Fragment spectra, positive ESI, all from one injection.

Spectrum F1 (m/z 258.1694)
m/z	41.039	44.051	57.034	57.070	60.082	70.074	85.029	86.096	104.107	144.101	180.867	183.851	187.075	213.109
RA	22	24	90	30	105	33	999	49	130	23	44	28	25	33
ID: Composition C13H24NO4+; not identified further. RT 10.0 min.
Annotated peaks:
  104.107: C5H14NO+
  86.096: C5H12N+
  85.029: C4H5O2+
  60.082: C3H10N+
  57.034: C3H5O+

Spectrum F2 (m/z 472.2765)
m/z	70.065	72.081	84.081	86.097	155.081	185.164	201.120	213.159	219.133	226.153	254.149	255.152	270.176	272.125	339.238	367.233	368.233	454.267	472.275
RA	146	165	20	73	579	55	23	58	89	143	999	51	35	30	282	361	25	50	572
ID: C21H38N5O7+; most likely C21H37N5O7 as [M+H]+. No structure assigned. Likely class: Polypeptides. RT 10.7 min.
Possible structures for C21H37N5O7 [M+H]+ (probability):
  CCC(C)C(NC(=O)C(NC(=O)CNC(=O)C1CCCN1)C(C)C)C(=O)NC(CO)C(=O)O (in silico), p=10%
  CC(C)CC(NC(=O)C(NC(=O)CNC(=O)C1CCCN1)C(C)C)C(=O)NC(CO)C(=O)O (in silico), p=4%
  something else, p=86%
Annotated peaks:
  472.275: precursor
  454.267: C21H36N5O6+ (H2O lost)
  367.233: C18H31N4O4+
  254.149: C12H20N3O3+
  219.133: C9H19N2O4+
  213.159: C11H21N2O2+
  185.164: C10H21N2O+
  155.081: C7H11N2O2+
  86.097: C5H12N+
  72.081: C4H10N+
  70.065: C4H8N+

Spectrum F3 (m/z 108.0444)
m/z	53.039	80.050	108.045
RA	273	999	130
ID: C6H6NO+; most likely C6H5NO as [M+H]+. No structure assigned. RT 11.1 min.
Possible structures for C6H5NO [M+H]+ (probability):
  Pyridine-3-carbaldehyde, O=Cc1cccnc1, p=28%
  Pyridine-2-carbaldehyde, O=Cc1ccccn1, p=6%
  Pyridine-4-carbaldehyde, O=Cc1ccncc1, p=5%
  something else, p=61%
Annotated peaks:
  108.045: precursor
  80.050: C5H6N+ (CO lost)
  53.039: C4H5+ (C2HNO lost)

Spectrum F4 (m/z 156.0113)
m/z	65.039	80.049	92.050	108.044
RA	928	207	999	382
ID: Composition C6H6NO2S+; not identified further. Likely class: Benzene and substituted derivatives. RT 11.1 min.
Annotated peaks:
  108.044: C6H6NO+ (OS lost)
  92.050: C6H6N+ (O2S lost)
  80.049: C5H6N+ (CO2S lost)
  65.039: C5H5+ (CHNO2S lost)

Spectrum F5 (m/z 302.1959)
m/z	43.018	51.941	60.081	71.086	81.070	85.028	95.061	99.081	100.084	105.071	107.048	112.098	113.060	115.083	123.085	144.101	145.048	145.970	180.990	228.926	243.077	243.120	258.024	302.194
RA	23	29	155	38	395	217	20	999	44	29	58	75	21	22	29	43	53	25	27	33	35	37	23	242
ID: C15H28NO5+; most likely C15H27NO5 as [M+H]+. No structure assigned. RT 11.1 min.
Possible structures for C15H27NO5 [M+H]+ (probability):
  CC1CCCC(CC(=O)OC(CC(=O)[O-])C[N+](C)(C)C)O1 (in silico), p=12%
  CCC1CCC(CC(=O)OC(CC(=O)[O-])C[N+](C)(C)C)O1 (in silico), p=3%
  something else, p=85%
Annotated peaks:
  302.194: precursor
  144.101: C7H14NO2+
  99.081: C6H11O+
  85.028: C4H5O2+
  81.070: C6H9+
  60.081: C3H10N+

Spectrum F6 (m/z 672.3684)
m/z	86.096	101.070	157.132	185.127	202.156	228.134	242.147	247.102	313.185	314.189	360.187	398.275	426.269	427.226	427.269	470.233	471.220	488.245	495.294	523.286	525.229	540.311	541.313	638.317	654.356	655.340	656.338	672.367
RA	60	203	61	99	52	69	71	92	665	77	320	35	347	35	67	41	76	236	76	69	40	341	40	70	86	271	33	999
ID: C28H50N9O10+; most likely C28H49N9O10 as [M+H]+. No structure assigned. RT 11.5 min.
Annotated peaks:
  672.367: precursor
  656.338: C27H46N9O10+ (CH4 lost)
  655.340: C28H47N8O10+ (NH3 lost)
  654.356: C28H48N9O9+ (H2O lost)
  525.229: C22H33N6O9+
  523.286: C24H39N6O7+
  488.245: C19H34N7O8+
  470.233: C19H32N7O7+
  247.102: C8H15N4O5+
  228.134: C10H18N3O3+
  101.070: C4H9N2O+
  86.096: C5H12N+

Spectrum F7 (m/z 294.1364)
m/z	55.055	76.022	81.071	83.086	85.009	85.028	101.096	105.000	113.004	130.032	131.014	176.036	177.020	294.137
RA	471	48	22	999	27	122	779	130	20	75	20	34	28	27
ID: Composition C12H24NO5S+; not identified further. Likely class: Carboxylic acids and derivatives. RT 11.7 min.
Annotated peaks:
  294.137: precursor
  130.032: C5H8NOS+
  105.000: C3H5O2S+
  101.096: C6H13O+
  85.028: C4H5O2+
  83.086: C6H11+
  76.022: C2H6NS+
  55.055: C4H7+

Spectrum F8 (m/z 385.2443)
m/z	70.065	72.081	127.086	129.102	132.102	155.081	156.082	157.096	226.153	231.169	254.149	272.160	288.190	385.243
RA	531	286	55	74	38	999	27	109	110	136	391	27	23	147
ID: C18H33N4O5+; most likely C18H32N4O5 as [M+H]+. No structure assigned. Likely class: Polypeptides. RT 12.0 min.
Possible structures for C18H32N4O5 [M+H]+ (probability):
  CC(C)CC(NC(=O)C(NC(=O)CNC(=O)C1CCCN1)C(C)C)C(=O)O (in silico), p=10%
  CCC(C)C(NC(=O)C(NC(=O)CNC(=O)C1CCCN1)C(C)C)C(=O)O (in silico), p=7%
  something else, p=83%
Annotated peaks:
  385.243: precursor
  254.149: C12H20N3O3+
  157.096: C7H13N2O2+
  155.081: C7H11N2O2+
  129.102: C6H13N2O+
  127.086: C6H11N2O+
  72.081: C4H10N+
  70.065: C4H8N+

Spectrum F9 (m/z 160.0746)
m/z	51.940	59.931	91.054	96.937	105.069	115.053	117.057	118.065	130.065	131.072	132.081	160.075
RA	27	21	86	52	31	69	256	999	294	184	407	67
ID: Composition C10H10NO+; not identified further. Likely class: Indoles and derivatives. RT 12.2 min.
Annotated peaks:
  160.075: precursor
  132.081: C9H10N+ (CO lost)
  131.072: C9H9N+•
  130.065: C9H8N+ (CH2O lost)
  118.065: C8H8N+ (C2H2O lost)
  117.057: C8H7N+•
  91.054: C7H7+ (C3H3NO lost)

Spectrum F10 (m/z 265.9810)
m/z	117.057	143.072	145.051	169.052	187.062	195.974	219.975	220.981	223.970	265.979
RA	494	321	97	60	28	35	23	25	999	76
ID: Ion formula probably C11H9BrNO2+. RT 12.3 min.
Annotated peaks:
  265.979: precursor
  223.970: C9H7BrNO+ (C2H2O lost)
  143.072: C10H9N+•
  117.057: C8H7N+•

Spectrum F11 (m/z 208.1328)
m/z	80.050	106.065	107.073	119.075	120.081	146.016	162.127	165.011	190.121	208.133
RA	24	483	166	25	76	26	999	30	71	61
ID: Composition C12H18NO2+; not identified further. RT 12.8 min.
Annotated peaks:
  208.133: precursor
  162.127: C11H16N+ (CH2O2 lost)
  120.081: C8H10N+ (C4H8O2 lost)
  107.073: C7H9N+•
  106.065: C7H8N+

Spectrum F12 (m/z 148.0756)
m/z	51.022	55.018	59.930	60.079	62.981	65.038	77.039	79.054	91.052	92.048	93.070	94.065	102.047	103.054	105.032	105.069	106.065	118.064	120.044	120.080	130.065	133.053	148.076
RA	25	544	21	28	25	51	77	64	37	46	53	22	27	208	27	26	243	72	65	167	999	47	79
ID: C9H10NO+; most likely C9H9NO as [M+H]+. No structure assigned. RT 13.5 min.
Annotated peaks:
  148.076: precursor
  130.065: C9H8N+ (H2O lost)
  120.080: C8H10N+ (CO lost)
  120.044: C7H6NO+ (C2H4 lost)
  106.065: C7H8N+ (C2H2O lost)
  103.054: C8H7+ (CH3NO lost)
  93.070: C7H9+ (C2HNO lost)
  92.048: C6H6N+ (C3H4O lost)
  79.054: C6H7+ (C3H3NO lost)
  77.039: C6H5+ (C3H5NO lost)
  65.038: C5H5+ (C4H5NO lost)
  55.018: C3H3O+ (C6H7N lost)

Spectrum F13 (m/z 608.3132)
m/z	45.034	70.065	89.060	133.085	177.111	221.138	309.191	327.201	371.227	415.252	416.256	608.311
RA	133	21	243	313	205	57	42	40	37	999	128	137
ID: C24H50NO16+; most likely C24H46O16 as [M+NH4]+. No structure assigned. RT 14.0 min.
Possible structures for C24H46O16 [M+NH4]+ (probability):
  O=C(O)C1OC(OCCOCCOCCOCCOCCOCCOCCOCCOCCO)C(O)C(O)C1O (in silico), p=18%
  something else, p=82%
Annotated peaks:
  608.311: precursor
  415.252: C18H39O10+
  327.201: C14H31O8+
  309.191: C14H29O7+
  221.138: C10H21O5+
  177.111: C8H17O4+
  133.085: C6H13O3+
  89.060: C4H9O2+
  45.034: C2H5O+

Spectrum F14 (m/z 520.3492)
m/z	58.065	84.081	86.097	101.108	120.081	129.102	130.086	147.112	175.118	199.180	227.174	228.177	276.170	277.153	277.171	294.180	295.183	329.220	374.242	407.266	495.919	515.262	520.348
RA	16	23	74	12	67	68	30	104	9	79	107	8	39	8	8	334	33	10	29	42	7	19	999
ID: C27H46N5O5+; most likely C27H45N5O5 as [M+H]+. No structure assigned. Likely class: Polypeptides. RT 14.0 min.
Possible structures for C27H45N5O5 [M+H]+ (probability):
  CCCCC(N)C(=O)NC(CC(C)C)C(=O)NC(Cc1ccccc1)C(=O)NC(CCCCN)C(=O)O, p=5%
  CCC(C)C(N)C(=O)NC(CC(C)C)C(=O)NC(Cc1ccccc1)C(=O)NC(CCCCN)C(=O)O (in silico), p=5%
  CCC(C)C(N)C(=O)NC(C(=O)NC(Cc1ccccc1)C(=O)NC(CCCCN)C(=O)O)C(C)CC (in silico), p=3%
  CC(C)CC(N)C(=O)NC(CC(C)C)C(=O)NC(Cc1ccccc1)C(=O)NC(CCCCN)C(=O)O (in silico), p=3%
  CCC(C)C(NC(=O)C(N)CC(C)C)C(=O)NC(Cc1ccccc1)C(=O)NC(CCCCN)C(=O)O (in silico), p=3%
  something else, p=81%
Annotated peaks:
  520.348: precursor
  374.242: C21H32N3O3+
  294.180: C15H24N3O3+
  276.170: C15H22N3O2+
  227.174: C12H23N2O2+
  199.180: C11H23N2O+
  147.112: C6H15N2O2+
  130.086: C6H12NO2+
  129.102: C6H13N2O+
  120.081: C8H10N+
  86.097: C5H12N+
  84.081: C5H10N+
  58.065: C3H8N+

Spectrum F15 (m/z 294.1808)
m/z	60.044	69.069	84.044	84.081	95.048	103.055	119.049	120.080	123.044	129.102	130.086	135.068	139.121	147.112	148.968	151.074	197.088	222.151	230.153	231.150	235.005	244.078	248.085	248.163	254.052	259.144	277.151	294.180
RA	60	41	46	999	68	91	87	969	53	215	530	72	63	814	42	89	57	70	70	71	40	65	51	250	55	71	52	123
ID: Composition C15H24N3O3+; not identified further. RT 14.1 min.
Annotated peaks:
  294.180: precursor
  259.144: C15H19N2O2+ (H2O + NH3 lost)
  151.074: C9H11O2+
  147.112: C6H15N2O2+
  130.086: C6H12NO2+
  129.102: C6H13N2O+
  123.044: C7H7O2+
  120.080: C8H10N+
  119.049: C8H7O+
  103.055: C8H7+
  84.081: C5H10N+
  84.044: C4H6NO+
  69.069: C5H9+
  60.044: C2H6NO+

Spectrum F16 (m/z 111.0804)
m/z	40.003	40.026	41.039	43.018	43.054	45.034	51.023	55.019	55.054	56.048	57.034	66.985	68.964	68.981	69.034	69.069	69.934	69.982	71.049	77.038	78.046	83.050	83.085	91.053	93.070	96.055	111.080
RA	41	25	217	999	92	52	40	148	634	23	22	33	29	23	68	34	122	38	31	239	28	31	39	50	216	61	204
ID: Composition C7H11O+; not identified further. RT 15.2 min.
Annotated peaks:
  111.080: precursor
  93.070: C7H9+ (H2O lost)
  77.038: C6H5+ (CH6O lost)
  69.034: C4H5O+ (C3H6 lost)
  55.054: C4H7+ (C3H4O lost)
  55.019: C3H3O+ (C4H8 lost)
  45.034: C2H5O+ (C5H6 lost)
  43.054: C3H7+ (C4H4O lost)
  43.018: C2H3O+ (C5H8 lost)
  41.039: C3H5+ (C4H6O lost)

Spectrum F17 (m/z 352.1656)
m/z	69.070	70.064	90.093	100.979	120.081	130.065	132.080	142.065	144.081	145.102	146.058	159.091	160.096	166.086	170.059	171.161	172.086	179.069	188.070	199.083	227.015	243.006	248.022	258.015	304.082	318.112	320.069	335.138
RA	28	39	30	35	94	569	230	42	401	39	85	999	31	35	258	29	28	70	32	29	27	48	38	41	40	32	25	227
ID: Level 3: C20H21N3O3 | [M+H]+ | Trp-Phe or isomer | NC(Cc1c[nH]c2ccccc12)C(=O)NC(Cc1ccccc1)C(=O)O. Class: Organic acids and derivatives / Carboxylic acids and derivatives. RT 15.6 min.
Annotated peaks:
  335.138: C20H19N2O3+ (NH3 lost)
  188.070: C11H10NO2+
  170.059: C11H8NO+
  166.086: C9H12NO2+
  159.091: C10H11N2+
  144.081: C10H10N+
  142.065: C10H8N+
  132.080: C9H10N+
  130.065: C9H8N+
  120.081: C8H10N+

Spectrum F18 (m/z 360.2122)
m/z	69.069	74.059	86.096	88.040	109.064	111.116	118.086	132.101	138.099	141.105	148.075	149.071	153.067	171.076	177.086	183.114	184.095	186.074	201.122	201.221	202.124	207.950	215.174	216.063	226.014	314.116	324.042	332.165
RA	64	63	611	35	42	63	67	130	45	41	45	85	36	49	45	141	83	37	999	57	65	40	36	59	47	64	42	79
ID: C16H30N3O6+; most likely C16H29N3O6 as [M+H]+. No structure assigned. RT 15.7 min.
Possible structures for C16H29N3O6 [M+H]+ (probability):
  Ile-Asp-Ile, CCC(C)C(N)C(=O)NC(CC(=O)O)C(=O)NC(C(=O)O)C(C)CC, p=16%
  Asp-Ile-Ile, CCC(C)C(NC(=O)C(NC(=O)C(N)CC(=O)O)C(C)CC)C(=O)O, p=9%
  Asp-Ile-Leu, CCC(C)C(NC(=O)C(N)CC(=O)O)C(=O)NC(CC(C)C)C(=O)O, p=8%
  Leu-Asp-Ile, CCC(C)C(NC(=O)C(CC(=O)O)NC(=O)C(N)CC(C)C)C(=O)O, p=8%
  Leu-Asp-Leu, CC(C)CC(N)C(=O)NC(CC(=O)O)C(=O)NC(CC(C)C)C(=O)O, p=6%
  something else, p=53%
Annotated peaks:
  201.221: C13H29O+
  201.122: C9H17N2O3+
  177.086: C6H13N2O4+
  171.076: C7H11N2O3+
  149.071: C8H9N2O+
  148.075: C9H10NO+
  118.086: C5H12NO2+
  111.116: C8H15+
  109.064: C7H9O+
  86.096: C5H12N+
  74.059: C3H8NO+
  69.069: C5H9+

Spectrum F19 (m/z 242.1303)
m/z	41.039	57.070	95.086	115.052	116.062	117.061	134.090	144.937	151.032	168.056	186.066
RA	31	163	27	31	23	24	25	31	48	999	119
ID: [M+H]+ of C13H20ClNO: threo-Dihydrobupropion, CC(NC(C)(C)C)C(O)c1cccc(Cl)c1, or an isomer much like it. Likely class: Benzene and substituted derivatives. RT 15.7 min.
Possible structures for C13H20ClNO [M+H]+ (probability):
  threo-Dihydrobupropion, CC(NC(C)(C)C)C(O)c1cccc(Cl)c1, p=47%
  something else, p=53%
Annotated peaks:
  168.056: C9H11ClN+ (C4H10O lost)
  57.070: C4H9+

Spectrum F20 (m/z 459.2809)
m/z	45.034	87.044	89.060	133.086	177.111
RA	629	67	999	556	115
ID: Composition C20H43O11+; not identified further. Likely class: Organooxygen compounds. RT 16.3 min.
Annotated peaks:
  177.111: C8H17O4+
  133.086: C6H13O3+
  89.060: C4H9O2+
  87.044: C4H7O2+
  45.034: C2H5O+

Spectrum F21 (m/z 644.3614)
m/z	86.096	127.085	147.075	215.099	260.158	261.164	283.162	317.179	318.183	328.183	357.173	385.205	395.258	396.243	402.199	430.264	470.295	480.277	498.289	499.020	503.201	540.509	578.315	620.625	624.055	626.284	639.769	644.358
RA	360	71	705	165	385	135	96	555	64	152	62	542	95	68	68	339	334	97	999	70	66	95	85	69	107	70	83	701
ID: C28H50N7O10+; most likely C28H49N7O10 as [M+H]+. No structure assigned. RT 16.4 min.
Annotated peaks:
  644.358: precursor
  396.243: C15H34N5O7+
  357.173: C10H25N6O8+
  317.179: C11H23N7O4+•
  147.075: C5H11N2O3+
  86.096: C5H12N+

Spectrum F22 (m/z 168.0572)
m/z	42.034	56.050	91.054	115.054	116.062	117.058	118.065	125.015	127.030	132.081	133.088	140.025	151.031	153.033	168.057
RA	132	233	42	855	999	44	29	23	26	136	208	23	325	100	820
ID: C9H11ClN+; most likely C9H10ClN as [M+H]+. No structure assigned. Likely class: Benzene and substituted derivatives. RT 16.5 min.
Annotated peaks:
  168.057: precursor
  151.031: C9H8Cl+ (NH3 lost)
  132.081: C9H10N+ (HCl lost)
  116.062: C9H8+•
  91.054: C7H7+ (C2H4ClN lost)
  56.050: C3H6N+
  42.034: C2H4N+

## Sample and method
Source: Homo sapiens
Instrument: 6545 Q-TOF LC/MS
Dataset: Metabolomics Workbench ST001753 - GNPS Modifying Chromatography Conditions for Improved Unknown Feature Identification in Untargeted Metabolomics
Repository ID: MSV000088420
